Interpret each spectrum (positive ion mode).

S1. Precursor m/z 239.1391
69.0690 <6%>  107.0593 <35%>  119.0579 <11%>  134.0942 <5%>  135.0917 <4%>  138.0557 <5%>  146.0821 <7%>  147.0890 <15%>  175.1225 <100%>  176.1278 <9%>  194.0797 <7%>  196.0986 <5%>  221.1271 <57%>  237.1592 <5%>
Likely formula C12H18N2O3 ([M+H]+, ion C12H19N2O3+). Likely class: Carboxylic acids and derivatives. Confidence 0.92. Retention time: 2.7 min.

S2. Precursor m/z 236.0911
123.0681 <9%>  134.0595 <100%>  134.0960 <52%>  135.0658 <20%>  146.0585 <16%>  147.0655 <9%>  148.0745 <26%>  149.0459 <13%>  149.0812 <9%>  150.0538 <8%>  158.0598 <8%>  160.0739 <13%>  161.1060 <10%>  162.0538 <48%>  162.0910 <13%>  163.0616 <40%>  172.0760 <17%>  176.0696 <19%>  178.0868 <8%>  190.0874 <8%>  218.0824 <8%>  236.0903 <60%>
Likely formula C12H13NO4 ([M+H]+, ion C12H14NO4+). Confidence 0.87. Retention time: 1.1 min.

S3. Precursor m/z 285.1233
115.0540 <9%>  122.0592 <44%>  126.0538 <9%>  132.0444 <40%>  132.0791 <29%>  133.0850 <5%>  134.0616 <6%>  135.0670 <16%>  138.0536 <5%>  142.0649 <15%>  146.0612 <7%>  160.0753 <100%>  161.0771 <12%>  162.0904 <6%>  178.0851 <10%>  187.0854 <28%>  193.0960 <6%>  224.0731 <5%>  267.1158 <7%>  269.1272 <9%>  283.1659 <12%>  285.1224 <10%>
Likely formula C16H16N2O3 ([M+H]+, ion C16H17N2O3+). Confidence 0.94. Retention time: 2.0 min.

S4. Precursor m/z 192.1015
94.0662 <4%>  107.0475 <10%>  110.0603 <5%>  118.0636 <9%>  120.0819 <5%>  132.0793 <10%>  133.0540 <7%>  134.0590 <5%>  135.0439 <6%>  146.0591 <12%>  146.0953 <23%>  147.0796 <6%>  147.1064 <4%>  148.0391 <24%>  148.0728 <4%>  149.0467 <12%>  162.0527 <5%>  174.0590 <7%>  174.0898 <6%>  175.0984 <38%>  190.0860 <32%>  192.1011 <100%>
The ion is C11H14NO2+. Confidence 0.90. Retention time: 0.8 min.

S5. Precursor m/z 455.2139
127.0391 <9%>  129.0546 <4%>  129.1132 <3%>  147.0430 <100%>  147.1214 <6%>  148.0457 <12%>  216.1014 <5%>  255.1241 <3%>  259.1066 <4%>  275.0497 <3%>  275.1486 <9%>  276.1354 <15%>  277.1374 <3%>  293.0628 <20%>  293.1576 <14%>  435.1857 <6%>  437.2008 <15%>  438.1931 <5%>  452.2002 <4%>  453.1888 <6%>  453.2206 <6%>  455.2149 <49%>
Likely formula C20H30N4O8 ([M+H]+, ion C20H31N4O8+). Confidence 0.91. Retention time: 0.7 min.

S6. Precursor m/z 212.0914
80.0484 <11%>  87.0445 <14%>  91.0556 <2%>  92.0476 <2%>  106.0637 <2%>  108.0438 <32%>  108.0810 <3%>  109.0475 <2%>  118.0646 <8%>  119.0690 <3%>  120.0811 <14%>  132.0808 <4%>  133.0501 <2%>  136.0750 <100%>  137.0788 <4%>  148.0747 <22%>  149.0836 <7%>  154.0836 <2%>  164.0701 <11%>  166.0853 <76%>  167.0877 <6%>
Likely formula C10H13NO4 ([M+H]+, ion C10H14NO4+). Confidence 0.96. Retention time: 2.4 min.
Possible structures for C10H13NO4 [M+H]+ (probability): 4-[2-formyl-5-(hydroxymethyl)pyrrol-1-yl]butanoic acid, O=Cc1ccc(CO)n1CCCC(=O)O 33%; 2-[2-formyl-5-(hydroxymethyl)pyrrol-1-yl]butanoic acid, CCC(C(=O)O)n1c(C=O)ccc1CO 4%; something else 63%

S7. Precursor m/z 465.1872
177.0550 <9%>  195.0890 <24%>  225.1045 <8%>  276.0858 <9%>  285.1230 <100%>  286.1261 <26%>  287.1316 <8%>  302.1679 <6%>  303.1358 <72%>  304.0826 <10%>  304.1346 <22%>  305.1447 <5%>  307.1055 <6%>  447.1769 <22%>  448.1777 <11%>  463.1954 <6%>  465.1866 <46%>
Likely formula C22H28N2O9 ([M+H]+, ion C22H29N2O9+). Likely class: Harmala alkaloids. Confidence 0.95. Retention time: 2.2 min.

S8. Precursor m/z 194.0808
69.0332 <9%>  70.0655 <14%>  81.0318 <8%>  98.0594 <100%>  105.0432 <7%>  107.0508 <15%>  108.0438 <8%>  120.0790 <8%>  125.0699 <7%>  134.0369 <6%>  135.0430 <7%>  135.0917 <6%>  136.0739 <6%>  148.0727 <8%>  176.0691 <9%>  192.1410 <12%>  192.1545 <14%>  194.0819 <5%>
Likely formula C10H11NO3 ([M+H]+, ion C10H12NO3+). Confidence 0.97. Retention time: 2.3 min.
Possible structures for C10H11NO3 [M+H]+ (probability): 1-[2-(furan-2-yl)-2-oxoethyl]pyrrolidin-2-one, O=C(CN1CCCC1=O)c1ccco1 40%; something else 60%

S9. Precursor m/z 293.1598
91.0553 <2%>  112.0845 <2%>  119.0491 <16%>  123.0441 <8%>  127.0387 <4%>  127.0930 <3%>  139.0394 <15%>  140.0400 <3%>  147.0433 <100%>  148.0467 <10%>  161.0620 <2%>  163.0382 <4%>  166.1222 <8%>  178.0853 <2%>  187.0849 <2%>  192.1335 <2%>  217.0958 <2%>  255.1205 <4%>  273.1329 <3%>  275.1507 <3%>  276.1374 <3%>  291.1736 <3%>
Likely formula C14H20N4O3 ([M+H]+, ion C14H21N4O3+). Likely class: Cinnamic acids and derivatives. Confidence 0.92. Retention time: 1.7 min.
Possible structures for C14H20N4O3 [M+H]+ (probability): N=C(N)NCC(O)CCNC(=O)C=Cc1ccc(O)cc1 24%; NC(N)=NCCC(O)CNC(=O)C=Cc1ccc(O)cc1 4%; something else 72%

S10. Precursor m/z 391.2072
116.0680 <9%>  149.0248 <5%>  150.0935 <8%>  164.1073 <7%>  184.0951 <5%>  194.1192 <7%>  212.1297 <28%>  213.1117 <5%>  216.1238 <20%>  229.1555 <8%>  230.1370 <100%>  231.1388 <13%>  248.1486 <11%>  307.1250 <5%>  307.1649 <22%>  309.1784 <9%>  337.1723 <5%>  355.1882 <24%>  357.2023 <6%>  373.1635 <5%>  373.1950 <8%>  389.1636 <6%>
Likely formula C17H30N2O8 ([M+H]+, ion C17H31N2O8+). Likely class: Carboxylic acids and derivatives. Confidence 0.91. Retention time: 1.3 min.
Possible structures for C17H30N2O8 [M+H]+ (probability): CC(C)CC(NCC(=O)C(O)C(O)C(O)CO)C(=O)N1CCCC1C(=O)O (in silico) 17%; CCC(C)C(NCC(=O)C(O)C(O)C(O)CO)C(=O)N1CCCC1C(=O)O (in silico) 3%; something else 80%

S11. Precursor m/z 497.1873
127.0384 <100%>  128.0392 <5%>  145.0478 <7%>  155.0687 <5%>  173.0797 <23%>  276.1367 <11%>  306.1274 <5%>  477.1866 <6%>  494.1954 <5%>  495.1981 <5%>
Unknown. Retention time: 2.2 min.

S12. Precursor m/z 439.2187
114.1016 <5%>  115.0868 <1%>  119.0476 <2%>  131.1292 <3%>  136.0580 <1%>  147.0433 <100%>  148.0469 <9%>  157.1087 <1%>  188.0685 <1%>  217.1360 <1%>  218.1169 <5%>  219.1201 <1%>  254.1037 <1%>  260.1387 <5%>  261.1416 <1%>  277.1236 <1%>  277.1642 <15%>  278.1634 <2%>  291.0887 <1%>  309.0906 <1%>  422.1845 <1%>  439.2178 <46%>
Likely formula C20H30N4O7 ([M+H]+, ion C20H31N4O7+). Likely class: Organooxygen compounds. Confidence 0.97. Retention time: 1.1 min.
Possible structures for C20H30N4O7 [M+H]+ (probability): N=C(N)NCCCCNC(=O)C=Cc1ccc(OC2OC(CO)C(O)C(O)C2O)cc1 (in silico) 21%; something else 79%

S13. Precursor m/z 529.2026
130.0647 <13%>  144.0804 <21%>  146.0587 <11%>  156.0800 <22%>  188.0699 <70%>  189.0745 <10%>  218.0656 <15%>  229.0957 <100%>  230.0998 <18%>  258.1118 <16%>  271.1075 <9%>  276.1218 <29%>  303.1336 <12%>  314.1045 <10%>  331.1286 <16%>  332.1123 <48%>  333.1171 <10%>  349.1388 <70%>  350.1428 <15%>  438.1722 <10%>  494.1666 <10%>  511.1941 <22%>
Likely formula C23H32N2O12 ([M+H]+, ion C23H33N2O12+). Confidence 1.00. Retention time: 0.8 min.

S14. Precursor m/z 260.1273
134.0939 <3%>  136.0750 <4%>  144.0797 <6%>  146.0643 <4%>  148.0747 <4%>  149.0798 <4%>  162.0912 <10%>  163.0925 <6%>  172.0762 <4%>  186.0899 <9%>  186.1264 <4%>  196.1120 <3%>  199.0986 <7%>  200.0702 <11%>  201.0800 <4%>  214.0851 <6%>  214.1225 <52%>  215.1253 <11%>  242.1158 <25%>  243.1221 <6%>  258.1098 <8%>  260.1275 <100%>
Likely formula C15H17NO3 ([M+H]+, ion C15H18NO3+). Confidence 0.92. Retention time: 1.7 min.

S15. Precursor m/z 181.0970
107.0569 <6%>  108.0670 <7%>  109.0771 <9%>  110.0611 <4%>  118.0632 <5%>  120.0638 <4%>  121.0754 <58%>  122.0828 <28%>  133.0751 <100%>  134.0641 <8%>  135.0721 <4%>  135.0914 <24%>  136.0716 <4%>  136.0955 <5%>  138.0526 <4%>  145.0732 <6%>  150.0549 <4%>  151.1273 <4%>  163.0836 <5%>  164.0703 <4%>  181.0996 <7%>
The ion is C9H13N2O2+. Confidence 1.00. Retention time: 1.1 min.

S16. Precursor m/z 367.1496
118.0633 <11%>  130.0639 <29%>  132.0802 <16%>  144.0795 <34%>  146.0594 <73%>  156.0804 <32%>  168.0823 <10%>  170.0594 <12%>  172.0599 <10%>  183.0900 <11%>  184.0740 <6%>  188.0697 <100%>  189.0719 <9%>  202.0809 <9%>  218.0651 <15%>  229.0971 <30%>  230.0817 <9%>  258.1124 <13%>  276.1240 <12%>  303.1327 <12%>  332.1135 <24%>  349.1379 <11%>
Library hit: 1-beta-D-Glucopyranosyl-L-tryptophan; C17H22N2O7; [M+H]+; NC(Cc1cn(C2OC(CO)C(O)C(O)C2O)c2ccccc12)C(=O)O. (Nucleosides, nucleotides, and analogues / Nucleoside and nucleotide analogues). Retention time: 0.8 min.

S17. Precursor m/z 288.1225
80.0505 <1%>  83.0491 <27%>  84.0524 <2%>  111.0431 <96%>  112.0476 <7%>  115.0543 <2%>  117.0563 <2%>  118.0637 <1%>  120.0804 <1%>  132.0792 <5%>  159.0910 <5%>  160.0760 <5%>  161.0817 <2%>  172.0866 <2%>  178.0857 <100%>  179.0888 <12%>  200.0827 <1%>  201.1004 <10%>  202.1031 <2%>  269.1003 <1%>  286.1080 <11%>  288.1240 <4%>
The ion is C16H18NO4+. Confidence 0.96. Retention time: 1.3 min.

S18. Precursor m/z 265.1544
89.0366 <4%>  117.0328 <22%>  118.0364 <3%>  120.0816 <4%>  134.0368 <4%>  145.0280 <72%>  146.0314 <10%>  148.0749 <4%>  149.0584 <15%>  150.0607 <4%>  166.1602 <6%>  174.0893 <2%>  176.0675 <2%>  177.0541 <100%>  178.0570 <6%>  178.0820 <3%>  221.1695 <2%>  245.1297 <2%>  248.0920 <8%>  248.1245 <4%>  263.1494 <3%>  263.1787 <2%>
Feruloylputrescine, COc1cc(C=CC(=O)NCCCCN)ccc1O; C14H20N2O3, [M+H]+. No standard was run. Likely class: Cinnamic acids and derivatives. Confidence 0.95. Retention time: 1.9 min.
Possible structures for C14H20N2O3 [M+H]+ (probability): Feruloylputrescine, COc1cc(C=CC(=O)NCCCCN)ccc1O 95%; something else 5%

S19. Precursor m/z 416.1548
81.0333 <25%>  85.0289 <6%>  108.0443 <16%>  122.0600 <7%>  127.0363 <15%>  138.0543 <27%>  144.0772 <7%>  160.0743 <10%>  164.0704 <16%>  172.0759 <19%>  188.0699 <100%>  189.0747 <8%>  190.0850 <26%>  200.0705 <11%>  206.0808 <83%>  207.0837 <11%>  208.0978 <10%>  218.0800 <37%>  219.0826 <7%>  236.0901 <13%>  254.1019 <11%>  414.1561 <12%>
Likely formula C18H25NO10 ([M+H]+, ion C18H26NO10+). Likely class: Organooxygen compounds. Confidence 0.94. Retention time: 1.5 min.

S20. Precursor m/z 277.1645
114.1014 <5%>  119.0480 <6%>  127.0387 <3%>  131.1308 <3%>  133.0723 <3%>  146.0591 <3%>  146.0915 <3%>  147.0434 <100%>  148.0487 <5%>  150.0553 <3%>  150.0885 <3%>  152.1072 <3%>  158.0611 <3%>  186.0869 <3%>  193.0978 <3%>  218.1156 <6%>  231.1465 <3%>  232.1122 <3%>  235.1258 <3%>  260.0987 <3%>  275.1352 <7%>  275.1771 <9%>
Tentative: Coumaroyl agmatine (C14H20N4O2, [M+H]+), NC(N)=NCCCCNC(=O)C=Cc1ccc(O)cc1, or a close isomer. Belongs to Cinnamic acids and derivatives. Retention time: 1.4 min.

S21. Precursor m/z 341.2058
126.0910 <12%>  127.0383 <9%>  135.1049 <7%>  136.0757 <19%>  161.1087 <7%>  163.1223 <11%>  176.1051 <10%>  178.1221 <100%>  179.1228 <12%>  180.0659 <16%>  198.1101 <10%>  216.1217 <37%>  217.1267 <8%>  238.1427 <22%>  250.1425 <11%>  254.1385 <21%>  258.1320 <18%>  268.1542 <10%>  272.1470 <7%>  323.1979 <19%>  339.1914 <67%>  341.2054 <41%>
The ion is C17H29N2O5+. Confidence 0.94. Retention time: 0.8 min.
Possible structures for C17H28N2O5 [M+H]+ (probability): COCC(=O)NCC1OC(Cc2cc(C(C)(C)C)on2)CCC1O (in silico) 15%; something else 85%

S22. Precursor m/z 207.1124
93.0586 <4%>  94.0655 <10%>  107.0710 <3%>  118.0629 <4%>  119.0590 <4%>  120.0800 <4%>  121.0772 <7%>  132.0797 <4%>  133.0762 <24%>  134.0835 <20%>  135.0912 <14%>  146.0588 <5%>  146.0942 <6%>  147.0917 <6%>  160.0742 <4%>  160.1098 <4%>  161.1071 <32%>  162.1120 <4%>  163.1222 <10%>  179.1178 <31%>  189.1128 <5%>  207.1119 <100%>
Likely formula C11H14N2O2 ([M+H]+, ion C11H15N2O2+). Confidence 0.98. Retention time: 0.8 min.

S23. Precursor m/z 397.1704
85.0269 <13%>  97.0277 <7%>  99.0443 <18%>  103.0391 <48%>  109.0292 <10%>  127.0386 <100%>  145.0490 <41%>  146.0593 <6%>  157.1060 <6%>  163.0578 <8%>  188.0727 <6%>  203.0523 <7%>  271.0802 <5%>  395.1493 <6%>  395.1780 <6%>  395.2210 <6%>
Likely formula C16H28O11 ([M+H]+, ion C16H29O11+). Likely class: Saccharolipids. Confidence 0.97. Retention time: 2.4 min.

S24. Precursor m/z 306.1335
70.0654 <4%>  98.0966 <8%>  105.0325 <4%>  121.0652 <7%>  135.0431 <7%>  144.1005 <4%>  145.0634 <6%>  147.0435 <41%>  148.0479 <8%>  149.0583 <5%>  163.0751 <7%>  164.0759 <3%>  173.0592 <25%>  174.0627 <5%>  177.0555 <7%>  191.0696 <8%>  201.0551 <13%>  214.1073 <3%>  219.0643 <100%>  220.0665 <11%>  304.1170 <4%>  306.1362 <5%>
The ion is C16H20NO5+. Confidence 1.00. Retention time: 1.1 min.

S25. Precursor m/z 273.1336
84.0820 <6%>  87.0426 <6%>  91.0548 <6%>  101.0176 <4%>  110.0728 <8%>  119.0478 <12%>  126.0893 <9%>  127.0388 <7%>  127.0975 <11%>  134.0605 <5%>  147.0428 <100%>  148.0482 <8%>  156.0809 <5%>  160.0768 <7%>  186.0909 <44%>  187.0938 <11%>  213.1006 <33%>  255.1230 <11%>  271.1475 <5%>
Likely formula C14H16N4O2 ([M+H]+, ion C14H17N4O2+). Likely class: Cinnamic acids and derivatives. Confidence 0.93. Retention time: 1.5 min.

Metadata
Source given for the study: food metagenome
Mass spectrometer: maXis
Sample metadata: material: Grain_mixture_only_brewing; method: C18 reverse phase UHPLC, ESI positive, Bruker maXis impact HD; setting: solid material, frozen; extract: ethanol-water (19:1); food category: food_source_plant
Data set: GFOP - Food - Beverage - Data set 1
Accession: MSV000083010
